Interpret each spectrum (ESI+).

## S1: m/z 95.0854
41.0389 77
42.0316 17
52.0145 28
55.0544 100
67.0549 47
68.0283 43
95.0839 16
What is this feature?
Composition C7H11+; not identified further. Estimated probability 1.00. Retention 20.8 min.
Peak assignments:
  41.0389 C3H5+ (C4H6 lost)
  55.0544 C4H7+ (C3H4 lost)
  67.0549 C5H7+ (C2H4 lost)

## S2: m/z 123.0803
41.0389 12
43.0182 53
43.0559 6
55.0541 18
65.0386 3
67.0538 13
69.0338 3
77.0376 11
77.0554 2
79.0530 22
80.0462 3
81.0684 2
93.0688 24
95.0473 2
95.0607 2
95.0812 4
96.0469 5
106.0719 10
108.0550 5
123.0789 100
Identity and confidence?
Ion C8H11O+, likely [M+H]+ of C8H10O; structure open. Estimated probability 0.94. Retention 20.9 min.
Peak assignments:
  41.0389 C3H5+ (C5H6O lost)
  43.0182 C2H3O+ (C6H8 lost)
  55.0541 C4H7+ (C4H4O lost)
  65.0386 C5H5+ (C3H6O lost)
  67.0538 C5H7+ (C3H4O lost)
  69.0338 C4H5O+ (C4H6 lost)
  77.0376 C6H5+ (C2H6O lost)
  93.0688 C7H9+ (CH2O lost)
  123.0789 precursor

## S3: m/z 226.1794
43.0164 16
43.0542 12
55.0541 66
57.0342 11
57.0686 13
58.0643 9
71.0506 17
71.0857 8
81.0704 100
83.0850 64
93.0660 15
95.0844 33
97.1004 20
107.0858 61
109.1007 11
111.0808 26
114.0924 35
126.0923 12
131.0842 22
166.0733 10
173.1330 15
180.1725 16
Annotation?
Composition C13H24NO2+; not identified further. Estimated probability 1.00. Retention 21.2 min.
Peak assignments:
  43.0542 C3H7+ (C10H17NO2 lost)
  55.0541 C4H7+ (C9H17NO2 lost)
  57.0342 C3H5O+ (C10H19NO lost)
  58.0643 C3H8N+ (C10H16O2 lost)
  71.0857 C5H11+ (C8H13NO2 lost)
  81.0704 C6H9+ (C7H15NO2 lost)
  83.0850 C6H11+ (C7H13NO2 lost)
  95.0844 C7H11+ (C6H13NO2 lost)
  97.1004 C7H13+ (C6H11NO2 lost)
  107.0858 C8H11+ (C5H13NO2 lost)
  109.1007 C8H13+ (C5H11NO2 lost)
  111.0808 C7H11O+ (C6H13NO lost)
  173.1330 C13H17+ (2 H2O + NH3 lost)

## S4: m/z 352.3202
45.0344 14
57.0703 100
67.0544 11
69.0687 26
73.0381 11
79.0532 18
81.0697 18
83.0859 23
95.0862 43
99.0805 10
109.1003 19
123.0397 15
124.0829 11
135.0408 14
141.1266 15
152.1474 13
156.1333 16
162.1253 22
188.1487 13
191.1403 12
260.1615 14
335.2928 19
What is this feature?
Composition C22H42NO2+; not identified further. Estimated probability 0.97. Retention 21.3 min.
Peak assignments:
  57.0703 C4H9+
  67.0544 C5H7+
  79.0532 C6H7+
  81.0697 C6H9+
  83.0859 C6H11+
  95.0862 C7H11+
  99.0805 C6H11O+
  109.1003 C8H13+
  141.1266 C9H17O+
  335.2928 C22H39O2+ (NH3 lost)

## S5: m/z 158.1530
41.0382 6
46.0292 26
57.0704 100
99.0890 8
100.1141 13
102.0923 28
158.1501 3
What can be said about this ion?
Ion C9H20NO+, likely [M+H]+ of C9H19NO; structure open. Estimated probability 0.96. Retention 21.4 min.
Peak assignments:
  41.0382 C3H5+ (C6H15NO lost)
  46.0292 CH4NO+ (C8H16 lost)
  57.0704 C4H9+ (C5H11NO lost)

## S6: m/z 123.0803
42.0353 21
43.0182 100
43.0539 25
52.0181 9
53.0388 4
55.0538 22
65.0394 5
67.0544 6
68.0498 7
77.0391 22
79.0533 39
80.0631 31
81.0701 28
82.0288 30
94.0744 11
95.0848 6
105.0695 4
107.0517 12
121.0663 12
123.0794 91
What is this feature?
Composition C8H11O+; not identified further. Estimated probability 1.00. Retention 21.5 min.
Peak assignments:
  43.0182 C2H3O+ (C6H8 lost)
  43.0539 C3H7+ (C5H4O lost)
  53.0388 C4H5+ (C4H6O lost)
  55.0538 C4H7+ (C4H4O lost)
  65.0394 C5H5+ (C3H6O lost)
  67.0544 C5H7+ (C3H4O lost)
  77.0391 C6H5+ (C2H6O lost)
  79.0533 C6H7+ (C2H4O lost)
  81.0701 C6H9+ (C2H2O lost)
  95.0848 C7H11+ (CO lost)
  123.0794 precursor

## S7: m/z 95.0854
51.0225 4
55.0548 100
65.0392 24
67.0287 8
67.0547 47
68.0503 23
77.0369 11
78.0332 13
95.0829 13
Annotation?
Composition C7H11+; not identified further. Estimated probability 0.92. Retention 21.5 min.
Peak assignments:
  55.0548 C4H7+ (C3H4 lost)
  65.0392 C5H5+ (C2H6 lost)
  67.0547 C5H7+ (C2H4 lost)

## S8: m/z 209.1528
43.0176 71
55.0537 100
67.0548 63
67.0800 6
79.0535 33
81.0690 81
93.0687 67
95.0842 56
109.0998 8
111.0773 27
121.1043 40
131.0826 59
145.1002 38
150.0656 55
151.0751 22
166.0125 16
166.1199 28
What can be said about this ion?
Composition C13H21O2+; not identified further. Estimated probability 0.97. Retention 21.8 min.
Peak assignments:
  43.0176 C2H3O+ (C11H18O lost)
  55.0537 C4H7+ (C9H14O2 lost)
  67.0548 C5H7+ (C8H14O2 lost)
  79.0535 C6H7+ (C7H14O2 lost)
  81.0690 C6H9+ (C7H12O2 lost)
  145.1002 C11H13+ (C2H8O2 lost)
  151.0751 C9H11O2+ (C4H10 lost)
Structure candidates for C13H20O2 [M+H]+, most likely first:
  Isobornyl acrylate, C=CC(=O)OC1CC2CCC1(C)C2(C)C, p=10%
  not listed, p=90%

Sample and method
Species: Homo sapiens
Acquired on: 6545 Q-TOF LC/MS
Study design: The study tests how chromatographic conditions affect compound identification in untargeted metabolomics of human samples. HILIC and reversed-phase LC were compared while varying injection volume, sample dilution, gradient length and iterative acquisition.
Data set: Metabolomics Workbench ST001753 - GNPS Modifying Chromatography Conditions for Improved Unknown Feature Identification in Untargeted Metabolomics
Keywords: GNPS
